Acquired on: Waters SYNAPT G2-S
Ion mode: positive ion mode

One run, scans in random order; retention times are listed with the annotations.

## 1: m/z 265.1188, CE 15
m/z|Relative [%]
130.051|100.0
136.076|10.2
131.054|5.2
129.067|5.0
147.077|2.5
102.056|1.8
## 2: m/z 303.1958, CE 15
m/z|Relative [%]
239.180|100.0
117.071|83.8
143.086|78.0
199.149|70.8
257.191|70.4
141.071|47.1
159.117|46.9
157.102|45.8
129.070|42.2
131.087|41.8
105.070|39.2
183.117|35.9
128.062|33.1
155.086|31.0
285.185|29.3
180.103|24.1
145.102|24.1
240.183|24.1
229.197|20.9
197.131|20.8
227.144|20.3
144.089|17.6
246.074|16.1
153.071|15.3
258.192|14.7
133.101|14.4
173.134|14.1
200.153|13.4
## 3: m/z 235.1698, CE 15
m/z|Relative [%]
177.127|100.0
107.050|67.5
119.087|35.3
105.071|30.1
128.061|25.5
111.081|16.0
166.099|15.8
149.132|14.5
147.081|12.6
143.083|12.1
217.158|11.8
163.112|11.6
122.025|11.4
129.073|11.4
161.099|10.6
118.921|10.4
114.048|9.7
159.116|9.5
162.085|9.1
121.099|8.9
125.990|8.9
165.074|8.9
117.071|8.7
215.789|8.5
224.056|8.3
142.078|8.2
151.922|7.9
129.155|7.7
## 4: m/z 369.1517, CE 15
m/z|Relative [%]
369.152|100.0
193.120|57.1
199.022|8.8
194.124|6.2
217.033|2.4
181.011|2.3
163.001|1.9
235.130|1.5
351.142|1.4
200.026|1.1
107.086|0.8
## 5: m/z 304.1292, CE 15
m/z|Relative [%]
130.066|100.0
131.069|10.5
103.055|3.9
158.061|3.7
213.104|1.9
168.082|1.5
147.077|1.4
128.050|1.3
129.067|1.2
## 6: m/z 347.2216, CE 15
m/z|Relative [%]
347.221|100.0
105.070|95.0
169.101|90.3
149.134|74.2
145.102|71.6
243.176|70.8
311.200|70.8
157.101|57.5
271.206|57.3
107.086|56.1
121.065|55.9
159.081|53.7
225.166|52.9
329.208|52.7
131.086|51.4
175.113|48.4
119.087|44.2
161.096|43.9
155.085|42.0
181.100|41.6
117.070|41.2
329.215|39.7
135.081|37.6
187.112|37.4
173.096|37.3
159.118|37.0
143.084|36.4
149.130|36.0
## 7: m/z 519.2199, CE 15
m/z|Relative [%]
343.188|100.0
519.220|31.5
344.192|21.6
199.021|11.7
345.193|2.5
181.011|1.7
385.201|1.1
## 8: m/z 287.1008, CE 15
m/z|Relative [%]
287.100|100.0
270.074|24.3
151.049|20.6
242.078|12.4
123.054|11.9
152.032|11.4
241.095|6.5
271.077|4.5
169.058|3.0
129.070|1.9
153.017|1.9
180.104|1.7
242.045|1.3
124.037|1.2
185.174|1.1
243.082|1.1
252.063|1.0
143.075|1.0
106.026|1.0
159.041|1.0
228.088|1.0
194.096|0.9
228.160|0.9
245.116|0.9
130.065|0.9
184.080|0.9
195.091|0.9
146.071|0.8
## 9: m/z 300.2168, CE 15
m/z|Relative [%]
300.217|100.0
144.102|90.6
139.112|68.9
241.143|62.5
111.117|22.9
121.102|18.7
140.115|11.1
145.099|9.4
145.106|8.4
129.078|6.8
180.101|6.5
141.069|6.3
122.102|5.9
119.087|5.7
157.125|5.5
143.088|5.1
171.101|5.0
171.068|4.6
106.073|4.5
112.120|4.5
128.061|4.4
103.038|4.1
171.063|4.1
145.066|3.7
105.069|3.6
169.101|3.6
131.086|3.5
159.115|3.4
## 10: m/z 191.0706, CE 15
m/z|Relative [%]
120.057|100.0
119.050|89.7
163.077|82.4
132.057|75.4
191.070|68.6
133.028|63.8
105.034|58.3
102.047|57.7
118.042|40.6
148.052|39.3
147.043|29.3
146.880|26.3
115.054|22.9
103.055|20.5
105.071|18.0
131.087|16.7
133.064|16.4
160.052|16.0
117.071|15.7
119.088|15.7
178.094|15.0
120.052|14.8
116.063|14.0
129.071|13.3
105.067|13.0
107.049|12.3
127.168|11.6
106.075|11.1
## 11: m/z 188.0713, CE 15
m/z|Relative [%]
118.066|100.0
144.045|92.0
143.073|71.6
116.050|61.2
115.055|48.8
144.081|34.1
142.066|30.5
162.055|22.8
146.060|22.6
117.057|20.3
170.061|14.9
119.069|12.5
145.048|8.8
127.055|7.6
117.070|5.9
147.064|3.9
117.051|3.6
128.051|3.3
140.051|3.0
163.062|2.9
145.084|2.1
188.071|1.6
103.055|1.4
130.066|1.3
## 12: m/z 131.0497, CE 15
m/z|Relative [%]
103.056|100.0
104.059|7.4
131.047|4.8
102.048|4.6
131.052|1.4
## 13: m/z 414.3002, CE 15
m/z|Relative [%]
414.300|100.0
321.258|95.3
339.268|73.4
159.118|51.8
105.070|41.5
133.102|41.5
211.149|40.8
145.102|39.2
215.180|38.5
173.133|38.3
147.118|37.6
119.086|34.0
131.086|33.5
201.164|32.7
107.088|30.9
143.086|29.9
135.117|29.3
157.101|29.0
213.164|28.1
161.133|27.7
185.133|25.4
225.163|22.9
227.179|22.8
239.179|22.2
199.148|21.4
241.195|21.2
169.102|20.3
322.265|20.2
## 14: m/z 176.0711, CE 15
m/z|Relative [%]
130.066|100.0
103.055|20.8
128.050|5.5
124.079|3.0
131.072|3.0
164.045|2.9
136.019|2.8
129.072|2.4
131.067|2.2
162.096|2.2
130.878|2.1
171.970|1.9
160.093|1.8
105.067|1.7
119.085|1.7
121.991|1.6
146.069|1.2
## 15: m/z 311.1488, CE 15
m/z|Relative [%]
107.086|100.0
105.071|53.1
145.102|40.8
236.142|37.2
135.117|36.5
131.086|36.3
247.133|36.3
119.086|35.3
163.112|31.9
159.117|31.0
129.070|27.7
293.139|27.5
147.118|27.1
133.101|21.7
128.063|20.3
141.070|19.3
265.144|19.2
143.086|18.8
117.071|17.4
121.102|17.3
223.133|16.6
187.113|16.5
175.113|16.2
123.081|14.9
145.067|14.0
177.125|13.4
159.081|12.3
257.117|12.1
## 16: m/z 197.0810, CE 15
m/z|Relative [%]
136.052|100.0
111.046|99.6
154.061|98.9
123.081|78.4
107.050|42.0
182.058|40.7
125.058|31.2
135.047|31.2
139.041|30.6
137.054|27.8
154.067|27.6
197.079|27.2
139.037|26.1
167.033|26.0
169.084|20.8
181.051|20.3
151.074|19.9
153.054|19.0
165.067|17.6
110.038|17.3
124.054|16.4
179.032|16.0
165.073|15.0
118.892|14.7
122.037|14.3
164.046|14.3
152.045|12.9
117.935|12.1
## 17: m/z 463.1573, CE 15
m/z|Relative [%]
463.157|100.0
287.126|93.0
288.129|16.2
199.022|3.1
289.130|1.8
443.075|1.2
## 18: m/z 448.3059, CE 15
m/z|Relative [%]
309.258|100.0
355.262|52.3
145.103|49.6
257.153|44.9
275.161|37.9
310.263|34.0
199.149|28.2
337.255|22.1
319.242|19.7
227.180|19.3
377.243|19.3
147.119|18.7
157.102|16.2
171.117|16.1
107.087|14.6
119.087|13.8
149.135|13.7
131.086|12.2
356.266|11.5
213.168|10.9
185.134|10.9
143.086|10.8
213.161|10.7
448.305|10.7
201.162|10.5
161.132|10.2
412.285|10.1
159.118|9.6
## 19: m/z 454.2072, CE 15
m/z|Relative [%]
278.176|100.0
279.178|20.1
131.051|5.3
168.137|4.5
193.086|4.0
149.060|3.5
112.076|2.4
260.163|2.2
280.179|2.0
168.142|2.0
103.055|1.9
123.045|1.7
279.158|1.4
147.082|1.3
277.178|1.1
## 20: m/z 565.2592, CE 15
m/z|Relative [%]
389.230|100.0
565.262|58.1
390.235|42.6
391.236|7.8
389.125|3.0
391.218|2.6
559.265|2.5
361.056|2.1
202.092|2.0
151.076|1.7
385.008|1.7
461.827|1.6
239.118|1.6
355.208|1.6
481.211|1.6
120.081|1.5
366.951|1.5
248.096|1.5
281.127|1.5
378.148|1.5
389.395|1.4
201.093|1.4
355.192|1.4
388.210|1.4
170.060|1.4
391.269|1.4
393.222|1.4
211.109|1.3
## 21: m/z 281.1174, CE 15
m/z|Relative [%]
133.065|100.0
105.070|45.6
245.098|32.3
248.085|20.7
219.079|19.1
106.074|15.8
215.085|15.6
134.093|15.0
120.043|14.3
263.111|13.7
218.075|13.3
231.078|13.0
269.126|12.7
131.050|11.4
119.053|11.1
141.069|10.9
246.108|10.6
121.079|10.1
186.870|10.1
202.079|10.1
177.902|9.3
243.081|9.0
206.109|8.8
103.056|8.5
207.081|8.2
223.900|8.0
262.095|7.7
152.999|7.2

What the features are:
1 (265.1188): C13H16N2O4, seen as [M+H]+; assigned to Phenylacetylglutamine, NC(=O)CCC(NC(=O)Cc1ccccc1)C(=O)O. Eluted at 2.35 min.
Peak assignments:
136.076 C8H10NO+ from *NC(=O)Cc1ccccc1
130.051 C5H8NO3+ from *C(CCC(N)=O)C(=O)O
129.067 C5H9N2O2+ (loss of C8H8O2)
Possible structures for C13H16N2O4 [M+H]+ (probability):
94% Phenylacetylglutamine, NC(=O)CCC(NC(=O)Cc1ccccc1)C(=O)O
6% something else
2 (303.1958): Ion formula C19H27O3+; adduct and structure open. Eluted at 5.98 min.
Peak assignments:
285.185 C19H25O2+ (loss of H2O)
257.191 C18H25O+ (loss of CH2O2)
239.180 C18H23+ (loss of CH2O2 + H2O)
229.197 C17H25+ (loss of C2H2O3)
227.144 C16H19O+ (loss of C3H8O2)
199.149 C15H19+ (loss of C4H8O3)
197.131 C15H17+ (loss of C4H10O3)
183.117 C14H15+ (loss of C5H12O3)
159.117 C12H15+ (loss of C7H12O3)
157.102 C12H13+ (loss of C7H14O3)
155.086 C12H11+ (loss of C7H16O3)
153.071 C12H9+ (loss of C7H18O3)
145.102 C11H13+ (loss of C8H14O3)
143.086 C11H11+ (loss of C8H16O3)
141.071 C11H9+ (loss of C8H18O3)
133.101 C10H13+ (loss of C9H14O3)
131.087 C10H11+ (loss of C9H16O3)
129.070 C10H9+ (loss of C9H18O3)
117.071 C9H9+ (loss of C10H18O3)
105.070 C8H9+ (loss of C11H18O3)
3 (235.1698): Ion formula C15H23O2+; adduct and structure open. Eluted at 2.81 min.
Peak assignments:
217.158 C15H21O+ (loss of H2O)
177.127 C12H17O+ (loss of C3H6O)
163.112 C11H15O+ (loss of C4H8O)
159.116 C12H15+ (loss of C3H8O2)
149.132 C11H17+ (loss of C4H6O2)
147.081 C10H11O+ (loss of C5H12O)
117.071 C9H9+ (loss of C6H14O2)
111.081 C7H11O+ (loss of C8H12O)
107.050 C7H7O+ (loss of C8H16O)
105.071 C8H9+ (loss of C7H14O2)
Possible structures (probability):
14% Curcumenone, CC(=O)CCC1C2CC(=C(C)C)C(=O)CC12C as [M+H]+
3% CC(=O)CCC1C2CC(C(C)(C)O)C(=O)CC12C as [M+H-H2O]+
3% C=C1COC2CC3(C)C(CCC(C)=O)C3CC12 as [M+H]+
80% something else
4 (369.1517): Likely formula C16H26O8 ([M+Na]+, ion C16H26NaO8+). Eluted at 4.50 min.
Peak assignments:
369.152 C16H26NaO8+ precursor
199.022 C6H8NaO6+ (loss of C10H18O2)
193.120 C10H18NaO2+ (loss of C6H8O6)
181.011 C6H6NaO5+ (loss of C10H20O3)
5 (304.1292): Likely formula C15H17N3O4 ([M+H]+, ion C15H18N3O4+). Likely class: Carboxylic acids and derivatives. Eluted at 2.48 min.
Peak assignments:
130.066 C9H8N+ (loss of C6H10N2O4)
Possible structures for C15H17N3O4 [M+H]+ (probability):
21% indol-3-ylacetylglutamine, NC(=O)CCC(NC(=O)Cc1c[nH]c2ccccc12)C(=O)O
3% NC(=O)C(CCC(=O)O)NC(=O)Cc1c[nH]c2ccccc12 (in silico)
76% something else
6 (347.2216): Likely formula C21H30O4 ([M+H]+, ion C21H31O4+). Eluted at 6.20 min.
Peak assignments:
347.221 C21H31O4+ precursor
311.200 C21H27O2+ (loss of 2 H2O)
271.206 C19H27O+ (loss of C2H4O3)
243.176 C17H23O+ (loss of C4H8O3)
225.166 C17H21+ (loss of C4H10O4)
187.112 C13H15O+ (loss of C8H16O3)
181.100 C14H13+ (loss of C7H18O4)
175.113 C12H15O+ (loss of C9H16O3)
173.096 C12H13O+ (loss of C9H18O3)
169.101 C13H13+ (loss of C8H18O4)
161.096 C11H13O+ (loss of C10H18O3)
159.118 C12H15+ (loss of C9H16O4)
159.081 C11H11O+ (loss of C10H20O3)
157.101 C12H13+ (loss of C9H18O4)
155.085 C12H11+ (loss of C9H20O4)
149.134 C11H17+ (loss of C10H14O4)
145.102 C11H13+
135.081 C9H11O+
131.086 C10H11+
121.065 C8H9O+
119.087 C9H11+
117.070 C9H9+
107.086 C8H11+
105.070 C8H9+
Possible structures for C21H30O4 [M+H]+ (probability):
28% CC12CCCC=C1CCC1C2C(=O)CC2(C)C1CCC2(O)C(=O)CO
9% 21-hydroxy-5beta-pregnane-3,11,20-trione, CC12CC(=O)C3C(CCC4CC(=O)CCC43C)C1CCC2C(=O)CO
7% CC1=C(C=CC2=CCCC3(C)C2CCC3(O)C(=O)CO)CC(O)CC1
56% something else
7 (519.2199): Likely formula C25H36O10 ([M+Na]+, ion C25H36NaO10+). Eluted at 5.97 min.
Peak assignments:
519.220 C25H36NaO10+ precursor
343.188 C19H28NaO4+ (loss of C6H8O6)
199.021 C6H8NaO6+
8 (287.1008): C13H16N2O4, seen as [M+Na]+; assigned to Phenylacetylglutamine, NC(=O)CCC(NC(=O)Cc1ccccc1)C(=O)O. Likely class: Carboxylic acids and derivatives. Eluted at 2.34 min.
Peak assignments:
287.100 C13H16N2NaO4+ precursor
270.074 C13H13NNaO4+ (loss of NH3)
242.078 C12H13NNaO3+ (loss of CH3NO)
242.045 C11H9NNaO4+ (loss of C2H7N)
241.095 C12H14N2NaO2+ (loss of CH2O2)
169.058 C5H10N2NaO3+ (loss of C8H6O)
152.032 C5H7NNaO3+ (loss of C8H9NO)
151.049 C5H8N2NaO2+ (loss of C8H8O2)
129.070 C10H9+ (loss of C3H7N2NaO4)
124.037 C4H7NNaO2+ (loss of C9H9NO2)
123.054 C4H8N2NaO+ (loss of C9H8O3)
106.026 C4H5NNaO+ (loss of C9H11NO3)
Possible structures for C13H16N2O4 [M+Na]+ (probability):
91% Phenylacetylglutamine, NC(=O)CCC(NC(=O)Cc1ccccc1)C(=O)O
9% something else
9 (300.2168): Ion formula C16H30NO4+; adduct and structure open. Eluted at 6.26 min.
Peak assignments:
300.217 C16H30NO4+ precursor
241.143 C13H21O4+ (loss of C3H9N)
171.101 C9H15O3+ (loss of C7H15NO)
145.066 C10H9O+ (loss of C6H21NO3)
144.102 C7H14NO2+ (loss of C9H16O2)
141.069 C11H9+ (loss of C5H21NO4)
139.112 C9H15O+ (loss of C7H15NO3)
121.102 C9H13+ (loss of C7H17NO4)
119.087 C9H11+ (loss of C7H19NO4)
111.117 C8H15+ (loss of C8H15NO4)
105.069 C8H9+ (loss of C8H21NO4)
103.038 C4H7O3+ (loss of C12H23NO)
10 (191.0706): Ion formula C11H11O3+; adduct and structure open. Eluted at 3.23 min.
Peak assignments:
191.070 C11H11O3+ precursor
163.077 C10H11O2+ (loss of CO)
133.064 C9H9O+ (loss of C2H2O2)
133.028 C8H5O2+ (loss of C3H6O)
129.071 C10H9+ (loss of CH2O3)
119.050 C8H7O+ (loss of C3H4O2)
117.071 C9H9+ (loss of C2H2O3)
115.054 C9H7+ (loss of C2H4O3)
107.049 C7H7O+ (loss of C4H4O2)
105.071 C8H9+ (loss of C3H2O3)
105.034 C7H5O+ (loss of C4H6O2)
103.055 C8H7+ (loss of C3H4O3)
11 (188.0713): Ion formula C11H10NO2+; adduct and structure open. Likely class: Indoles and derivatives. Eluted at 2.05 min.
Peak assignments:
188.071 C11H10NO2+ precursor
170.061 C11H8NO+ (loss of H2O)
162.055 C9H8NO2+ (loss of C2H2)
146.060 C9H8NO+ (loss of C2H2O)
144.081 C10H10N+ (loss of CO2)
144.045 C9H6NO+ (loss of C2H4O)
142.066 C10H8N+ (loss of CH2O2)
127.055 C10H7+ (loss of CH3NO2)
118.066 C8H8N+ (loss of C3H2O2)
117.070 C9H9+ (loss of C2HNO2)
116.050 C8H6N+ (loss of C3H4O2)
115.055 C9H7+ (loss of C2H3NO2)
12 (131.0497): Ion formula C9H7O+; adduct and structure open. Eluted at 3.90 min.
Peak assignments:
103.056 C8H7+ (loss of CO)
Possible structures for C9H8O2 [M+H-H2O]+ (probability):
20% Cinnamic acid, O=C(O)C=Cc1ccccc1
80% something else
13 (414.3002): Ion formula C26H40NO3+; adduct and structure open. Eluted at 7.02 min.
Peak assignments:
414.300 C26H40NO3+ precursor
339.268 C24H35O+ (loss of C2H5NO2)
321.258 C24H33+ (loss of C2H7NO3)
241.195 C18H25+ (loss of C8H15NO3)
239.179 C18H23+ (loss of C8H17NO3)
227.179 C17H23+ (loss of C9H17NO3)
225.163 C17H21+ (loss of C9H19NO3)
215.180 C16H23+ (loss of C10H17NO3)
213.164 C16H21+
211.149 C16H19+
201.164 C15H21+
199.148 C15H19+
185.133 C14H17+
173.133 C13H17+
169.102 C13H13+
161.133 C12H17+
159.118 C12H15+
157.101 C12H13+
147.118 C11H15+
145.102 C11H13+
143.086 C11H11+
135.117 C10H15+
133.102 C10H13+
131.086 C10H11+
119.086 C9H11+
105.070 C8H9+
14 (176.0711): Likely formula C10H9NO2 ([M+H]+, ion C10H10NO2+). Eluted at 4.45 min.
Peak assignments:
130.066 C9H8N+ (loss of CH2O2)
128.050 C9H6N+ (loss of CH4O2)
103.055 C8H7+ (loss of C2H3NO2)
Possible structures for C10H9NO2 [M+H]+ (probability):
37% Indole-3-acetic acid, O=C(O)Cc1c[nH]c2ccccc12
63% something else
15 (311.1488): Likely formula C16H22O6 ([M+H]+, ion C16H23O6+). Eluted at 4.51 min.
Peak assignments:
293.139 C16H21O5+ (loss of H2O)
265.144 C15H21O4+ (loss of CH2O2)
257.117 C16H17O3+ (loss of 3 H2O)
247.133 C15H19O3+ (loss of CH2O2 + H2O)
223.133 C13H19O3+ (loss of C3H4O3)
187.113 C13H15O+ (loss of C3H8O5)
175.113 C12H15O+ (loss of C4H8O5)
163.112 C11H15O+ (loss of C5H8O5)
159.117 C12H15+ (loss of C4H8O6)
159.081 C11H11O+ (loss of C5H12O5)
147.118 C11H15+ (loss of C5H8O6)
145.102 C11H13+ (loss of C5H10O6)
143.086 C11H11+ (loss of C5H12O6)
141.070 C11H9+ (loss of C5H14O6)
135.117 C10H15+ (loss of C6H8O6)
133.101 C10H13+ (loss of C6H10O6)
131.086 C10H11+ (loss of C6H12O6)
129.070 C10H9+ (loss of C6H14O6)
123.081 C8H11O+ (loss of C8H12O5)
121.102 C9H13+ (loss of C7H10O6)
119.086 C9H11+ (loss of C7H12O6)
117.071 C9H9+ (loss of C7H14O6)
107.086 C8H11+
105.071 C8H9+
16 (197.0810): Ion formula C10H13O4+; adduct and structure open. Eluted at 4.24 min.
Peak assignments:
197.079 C10H13O4+ precursor
167.033 C8H7O4+ (loss of C2H6)
153.054 C8H9O3+ (loss of C2H4O)
123.081 C8H11O+ (loss of C2H2O3)
111.046 C6H7O2+ (loss of C4H6O2)
107.050 C7H7O+ (loss of C3H6O3)
Possible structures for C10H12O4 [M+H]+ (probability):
10% p-Benzoquinone, 2,5-dimethoxy-3,6-dimethyl-, COC1=C(C)C(=O)C(OC)=C(C)C1=O
6% 2,6-dimethoxy-3,5-dimethylcyclohexa-2,5-diene-1,4-dione, COC1=C(C)C(=O)C(C)=C(OC)C1=O
6% Aurantiogliocladin, COC1=C(OC)C(=O)C(C)=C(C)C1=O
78% something else
17 (463.1573): Likely formula C21H28O10 ([M+Na]+, ion C21H28NaO10+). Eluted at 5.57 min.
Peak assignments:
463.157 C21H28NaO10+ precursor
287.126 C15H20NaO4+ (loss of C6H8O6)
Possible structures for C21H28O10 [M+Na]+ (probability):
44% gamma-CEHC glucuronide, Cc1c(OC2OC(C(=O)O)C(O)C(O)C2O)cc2c(c1C)OC(C)(CCC(=O)O)CC2
56% something else
18 (448.3059): Likely formula C26H41NO5 ([M+H]+, ion C26H42NO5+). Likely class: Steroids and steroid derivatives. Eluted at 6.69 min.
Peak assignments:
448.305 C26H42NO5+ precursor
412.285 C26H38NO3+ (loss of 2 H2O)
355.262 C24H35O2+ (loss of C2H7NO3)
337.255 C24H33O+ (loss of C2H9NO4)
319.242 C24H31+ (loss of C2H11NO5)
309.258 C23H33+ (loss of C3H9NO5)
257.153 C17H21O2+ (loss of C9H21NO3)
227.180 C17H23+
199.149 C15H19+
185.134 C14H17+
171.117 C13H15+
161.132 C12H17+
159.118 C12H15+
157.102 C12H13+
145.103 C11H13+
143.086 C11H11+
131.086 C10H11+
119.087 C9H11+
107.087 C8H11+
Possible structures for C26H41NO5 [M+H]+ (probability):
12% CC(CCC(=O)NCC(=O)O)C1CCC2C3CCC4CC(O)CCC4(C)C3CC(=O)C12C (in silico)
88% something else
19 (454.2072): Likely formula C22H31NO9 ([M+H]+, ion C22H32NO9+). Eluted at 5.91 min.
Peak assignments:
278.176 C16H24NO3+ (loss of C6H8O6)
193.086 C11H13O3+
168.137 C10H18NO+
Possible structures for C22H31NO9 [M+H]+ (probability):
8% O=C(O)C1OC(Oc2cc(CCCCC(=O)N3CCCCC3)ccc2O)C(O)C(O)C1O (in silico)
8% O=C(O)C1OC(Oc2ccc(CCCCC(=O)N3CCCCC3)cc2O)C(O)C(O)C1O (in silico)
84% something else
20 (565.2592): Likely formula C27H42O11 ([M+Na]+, ion C27H42NaO11+). Likely class: Steroids and steroid derivatives. Eluted at 6.23 min.
Peak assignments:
565.262 C27H42NaO11+ precursor
389.230 C21H34NaO5+ (loss of C6H8O6)
Possible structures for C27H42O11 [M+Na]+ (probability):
21% Cortolone-3-glucuronide, CC12CC(OC3OC(C(=O)O)C(O)C(O)C3O)CCC1CCC1C2C(=O)CC2(C)C1CCC2(O)C(O)CO
11% CC12CCC(O)CC1CCC1C2C(O)CC2(C)C1CCC2(O)C(=O)COC1OC(C(=O)O)C(O)C(O)C1O
8% CC12CCC(OC3OC(C(=O)O)C(O)C(O)C3O)CC1CCC1C2C(O)CC2(C)C1CCC2(O)C(=O)CO
5% CC12CC(=O)C(OC3OC(C(=O)O)C(O)C(O)C3O)CC1CCC1C2C(O)CC2(C)C1CCC2(O)CCO
55% something else
21 (281.1174): Ion formula C18H17O3+; adduct and structure open. Eluted at 5.50 min.
Peak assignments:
245.098 C18H13O+ (loss of 2 H2O)
215.085 C17H11+ (loss of CH6O3)
207.081 C15H11O+ (loss of C3H6O2)
141.069 C11H9+ (loss of C7H8O3)
133.065 C9H9O+ (loss of C9H8O2)
131.050 C9H7O+ (loss of C9H10O2)
105.070 C8H9+ (loss of C10H8O3)
Possible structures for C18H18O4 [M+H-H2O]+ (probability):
25% Enterolactone, O=C1OCC(Cc2cccc(O)c2)C1Cc1cccc(O)c1
75% something else
